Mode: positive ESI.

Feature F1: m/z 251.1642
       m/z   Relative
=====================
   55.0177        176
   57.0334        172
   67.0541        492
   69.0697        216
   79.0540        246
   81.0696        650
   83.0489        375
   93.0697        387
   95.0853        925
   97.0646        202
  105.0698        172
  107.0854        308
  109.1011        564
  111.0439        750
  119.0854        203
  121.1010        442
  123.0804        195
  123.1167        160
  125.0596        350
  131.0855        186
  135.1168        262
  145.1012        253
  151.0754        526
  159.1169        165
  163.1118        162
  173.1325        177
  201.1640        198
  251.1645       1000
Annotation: Level 3: related to the [M+H-H2O]+ ion of 2-Methyl-6-methylidene-9-propan-2-yl-11-oxatricyclo[6.2.1.01,5]undecan-8-ol, C=C1CC2(O)OC3(CC2C(C)C)C(C)CCC13, with +O2 (+31.9898 Da). That gives C15H23O3+. The formula is firmer than the structure. Retention 534 s.
Assigned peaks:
  251.1645: C15H23O3+ precursor
  173.1325: C13H17+ (C2H6O3 lost)
  163.1118: C11H15O+ (C4H8O2 lost)
  159.1169: C12H15+ (C3H8O3 lost)
  151.0754: C9H11O2+
  145.1012: C11H13+
  135.1168: C10H15+
  131.0855: C10H11+
  125.0596: C7H9O2+
  123.1167: C9H15+
  123.0804: C8H11O+
  121.1010: C9H13+
  119.0854: C9H11+
  111.0439: C6H7O2+
  109.1011: C8H13+
  107.0854: C8H11+
  105.0698: C8H9+
  97.0646: C6H9O+
  95.0853: C7H11+
  93.0697: C7H9+
  83.0489: C5H7O+
  81.0696: C6H9+
  79.0540: C6H7+
  69.0697: C5H9+
  67.0541: C5H7+

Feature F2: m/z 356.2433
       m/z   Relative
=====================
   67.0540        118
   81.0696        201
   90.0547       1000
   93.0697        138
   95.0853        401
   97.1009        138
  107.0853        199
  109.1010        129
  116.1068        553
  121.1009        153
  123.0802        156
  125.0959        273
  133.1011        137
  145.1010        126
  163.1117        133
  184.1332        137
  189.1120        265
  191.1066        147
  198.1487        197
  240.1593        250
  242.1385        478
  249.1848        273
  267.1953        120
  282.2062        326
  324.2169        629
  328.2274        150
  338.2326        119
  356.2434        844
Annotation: Likely formula C19H33NO5 ([M+H]+, ion C19H34NO5+). Class: Carboxylic acids and derivatives. Confidence 0.91. Retention 534 s.
Assigned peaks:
  356.2434: C19H34NO5+ precursor
  338.2326: C19H32NO4+ (H2O lost)
  324.2169: C18H30NO4+ (CH4O lost)
  282.2062: C16H28NO3+ (C3H6O2 lost)
  267.1953: C16H27O3+ (C3H7NO2 lost)
  249.1848: C16H25O2+
  242.1385: C12H20NO4+
  240.1593: C13H22NO3+
  198.1487: C11H20NO2+
  191.1066: C12H15O2+
  189.1120: C9H17O4+
  184.1332: C10H18NO2+
  163.1117: C11H15O+
  145.1010: C11H13+
  133.1011: C10H13+
  125.0959: C8H13O+
  123.0802: C8H11O+
  121.1009: C9H13+
  116.1068: C6H14NO+
  109.1010: C8H13+
  107.0853: C8H11+
  97.1009: C7H13+
  95.0853: C7H11+
  93.0697: C7H9+
  90.0547: C3H8NO2+
  81.0696: C6H9+
  67.0540: C5H7+

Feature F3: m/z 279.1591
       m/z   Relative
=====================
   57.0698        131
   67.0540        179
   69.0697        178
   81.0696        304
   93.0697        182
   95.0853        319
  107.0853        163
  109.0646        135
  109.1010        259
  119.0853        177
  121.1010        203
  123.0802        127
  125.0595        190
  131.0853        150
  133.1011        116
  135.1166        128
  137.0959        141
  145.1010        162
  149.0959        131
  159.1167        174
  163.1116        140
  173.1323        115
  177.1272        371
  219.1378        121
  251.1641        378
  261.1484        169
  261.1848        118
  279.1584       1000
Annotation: Ion formula C16H23O4+; adduct and structure open. Confidence 1.00. Retention 535 s.
Assigned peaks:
  279.1584: C16H23O4+ precursor
  261.1484: C16H21O3+ (H2O lost)
  251.1641: C15H23O3+ (CO lost)
  219.1378: C14H19O2+ (C2H4O2 lost)
  177.1272: C12H17O+
  173.1323: C13H17+
  163.1116: C11H15O+
  159.1167: C12H15+
  149.0959: C10H13O+
  145.1010: C11H13+
  137.0959: C9H13O+
  135.1166: C10H15+
  133.1011: C10H13+
  131.0853: C10H11+
  125.0595: C7H9O2+
  123.0802: C8H11O+
  121.1010: C9H13+
  119.0853: C9H11+
  109.1010: C8H13+
  109.0646: C7H9O+
  107.0853: C8H11+
  95.0853: C7H11+
  93.0697: C7H9+
  81.0696: C6H9+
  69.0697: C5H9+
  67.0540: C5H7+
  57.0698: C4H9+

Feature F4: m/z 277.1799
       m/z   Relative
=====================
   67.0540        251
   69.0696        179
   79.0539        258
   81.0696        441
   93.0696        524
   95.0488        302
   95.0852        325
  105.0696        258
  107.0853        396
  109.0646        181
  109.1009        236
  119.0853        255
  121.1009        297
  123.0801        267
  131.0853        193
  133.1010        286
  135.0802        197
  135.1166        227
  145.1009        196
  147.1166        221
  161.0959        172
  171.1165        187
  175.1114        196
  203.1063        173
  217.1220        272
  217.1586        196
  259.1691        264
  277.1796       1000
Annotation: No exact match. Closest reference: Walleminone, C=C1CC(O)C(O)C(C)C(=O)CC2C1CC2(C)C ([M+H-H2O]+ 235.1693), shifted by +42.0106 (+C2H2O). Ion formula C17H25O3+. The formula is firmer than the structure. Retention 537 s.
Assigned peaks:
  277.1796: C17H25O3+ precursor
  259.1691: C17H23O2+ (H2O lost)
  217.1586: C15H21O+ (C2H4O2 lost)
  217.1220: C14H17O2+ (C3H8O lost)
  203.1063: C13H15O2+ (C4H10O lost)
  175.1114: C12H15O+
  171.1165: C13H15+
  161.0959: C11H13O+
  147.1166: C11H15+
  145.1009: C11H13+
  135.1166: C10H15+
  135.0802: C9H11O+
  133.1010: C10H13+
  131.0853: C10H11+
  123.0801: C8H11O+
  121.1009: C9H13+
  119.0853: C9H11+
  109.1009: C8H13+
  109.0646: C7H9O+
  107.0853: C8H11+
  105.0696: C8H9+
  95.0852: C7H11+
  93.0696: C7H9+
  81.0696: C6H9+
  79.0539: C6H7+
  69.0696: C5H9+
  67.0540: C5H7+

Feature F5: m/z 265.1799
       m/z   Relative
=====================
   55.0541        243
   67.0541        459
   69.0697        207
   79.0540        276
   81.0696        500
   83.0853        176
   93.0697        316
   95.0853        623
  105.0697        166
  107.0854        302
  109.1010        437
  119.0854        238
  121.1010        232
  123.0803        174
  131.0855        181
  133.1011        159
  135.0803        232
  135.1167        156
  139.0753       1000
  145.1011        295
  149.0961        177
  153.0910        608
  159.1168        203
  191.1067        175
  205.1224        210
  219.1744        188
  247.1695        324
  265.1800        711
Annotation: Ion formula C16H25O3+; adduct and structure open. Confidence 1.00. Retention 536 s.
Assigned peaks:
  265.1800: C16H25O3+ precursor
  247.1695: C16H23O2+ (H2O lost)
  219.1744: C15H23O+ (CH2O2 lost)
  205.1224: C13H17O2+ (C3H8O lost)
  191.1067: C12H15O2+ (C4H10O lost)
  159.1168: C12H15+
  153.0910: C9H13O2+
  149.0961: C10H13O+
  145.1011: C11H13+
  139.0753: C8H11O2+
  135.1167: C10H15+
  135.0803: C9H11O+
  133.1011: C10H13+
  131.0855: C10H11+
  123.0803: C8H11O+
  121.1010: C9H13+
  119.0854: C9H11+
  109.1010: C8H13+
  107.0854: C8H11+
  105.0697: C8H9+
  95.0853: C7H11+
  93.0697: C7H9+
  83.0853: C6H11+
  81.0696: C6H9+
  79.0540: C6H7+
  69.0697: C5H9+
  67.0541: C5H7+
  55.0541: C4H7+

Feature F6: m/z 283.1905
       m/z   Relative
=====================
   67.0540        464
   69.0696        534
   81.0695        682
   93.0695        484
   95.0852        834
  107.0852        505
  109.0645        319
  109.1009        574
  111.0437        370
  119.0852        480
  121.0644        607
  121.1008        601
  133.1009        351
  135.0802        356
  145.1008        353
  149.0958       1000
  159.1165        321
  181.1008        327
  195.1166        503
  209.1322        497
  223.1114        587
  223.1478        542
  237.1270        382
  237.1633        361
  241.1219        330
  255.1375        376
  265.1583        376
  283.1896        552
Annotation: Ion formula C16H27O4+; adduct and structure open. Confidence 0.99. Retention 535 s.
Assigned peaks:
  283.1896: C16H27O4+ precursor
  195.1166: C15H15+ (CH12O4 lost)
  181.1008: C14H13+
  149.0958: C10H13O+
  145.1008: C11H13+
  135.0802: C9H11O+
  133.1009: C10H13+
  121.1008: C9H13+
  121.0644: C8H9O+
  119.0852: C9H11+
  111.0437: C6H7O2+
  109.1009: C8H13+
  109.0645: C7H9O+
  107.0852: C8H11+
  95.0852: C7H11+
  93.0695: C7H9+
  81.0695: C6H9+
  69.0696: C5H9+
  67.0540: C5H7+

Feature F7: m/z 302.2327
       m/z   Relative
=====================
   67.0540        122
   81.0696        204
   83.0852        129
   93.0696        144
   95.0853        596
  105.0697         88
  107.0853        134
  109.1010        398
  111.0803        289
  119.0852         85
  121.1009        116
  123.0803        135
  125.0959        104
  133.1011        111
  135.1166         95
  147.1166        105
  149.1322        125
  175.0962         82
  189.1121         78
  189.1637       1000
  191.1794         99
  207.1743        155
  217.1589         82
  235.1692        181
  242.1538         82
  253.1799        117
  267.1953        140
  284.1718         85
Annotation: Ion formula C16H32NO4+; adduct and structure open. Confidence 1.00. Retention 535 s.
Assigned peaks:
  267.1953: C16H27O3+ (H2O + NH3 lost)
  253.1799: C15H25O3+ (CH7NO lost)
  235.1692: C15H23O2+ (CH9NO2 lost)
  217.1589: C15H21O+ (CH11NO3 lost)
  207.1743: C14H23O+ (C2H9NO3 lost)
  191.1794: C14H23+
  189.1637: C14H21+
  189.1121: C9H17O4+
  175.0962: C8H15O4+
  149.1322: C11H17+
  147.1166: C11H15+
  135.1166: C10H15+
  133.1011: C10H13+
  125.0959: C8H13O+
  123.0803: C8H11O+
  121.1009: C9H13+
  119.0852: C9H11+
  111.0803: C7H11O+
  109.1010: C8H13+
  107.0853: C8H11+
  105.0697: C8H9+
  95.0853: C7H11+
  93.0696: C7H9+
  83.0852: C6H11+
  81.0696: C6H9+
  67.0540: C5H7+

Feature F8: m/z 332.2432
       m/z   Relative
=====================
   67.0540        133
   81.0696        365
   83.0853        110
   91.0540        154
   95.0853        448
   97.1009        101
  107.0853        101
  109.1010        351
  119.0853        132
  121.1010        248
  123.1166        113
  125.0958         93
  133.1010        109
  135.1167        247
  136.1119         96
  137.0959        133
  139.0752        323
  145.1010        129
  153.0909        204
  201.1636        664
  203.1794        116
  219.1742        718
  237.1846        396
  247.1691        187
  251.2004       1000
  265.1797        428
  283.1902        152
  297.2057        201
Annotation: Ion formula C17H34NO5+; adduct and structure open. Confidence 1.00. Retention 535 s.
Assigned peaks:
  297.2057: C17H29O4+ (H2O + NH3 lost)
  283.1902: C16H27O4+ (CH7NO lost)
  265.1797: C16H25O3+ (CH9NO2 lost)
  251.2004: C16H27O2+ (CH7NO3 lost)
  247.1691: C16H23O2+ (CH11NO3 lost)
  237.1846: C15H25O2+ (C2H9NO3 lost)
  219.1742: C15H23O+
  203.1794: C15H23+
  201.1636: C15H21+
  153.0909: C9H13O2+
  145.1010: C11H13+
  139.0752: C8H11O2+
  137.0959: C9H13O+
  135.1167: C10H15+
  133.1010: C10H13+
  125.0958: C8H13O+
  123.1166: C9H15+
  121.1010: C9H13+
  119.0853: C9H11+
  109.1010: C8H13+
  107.0853: C8H11+
  97.1009: C7H13+
  95.0853: C7H11+
  91.0540: C7H7+
  83.0853: C6H11+
  81.0696: C6H9+
  67.0540: C5H7+

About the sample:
Acquired on: Orbitrap Fusion Lumos
Material: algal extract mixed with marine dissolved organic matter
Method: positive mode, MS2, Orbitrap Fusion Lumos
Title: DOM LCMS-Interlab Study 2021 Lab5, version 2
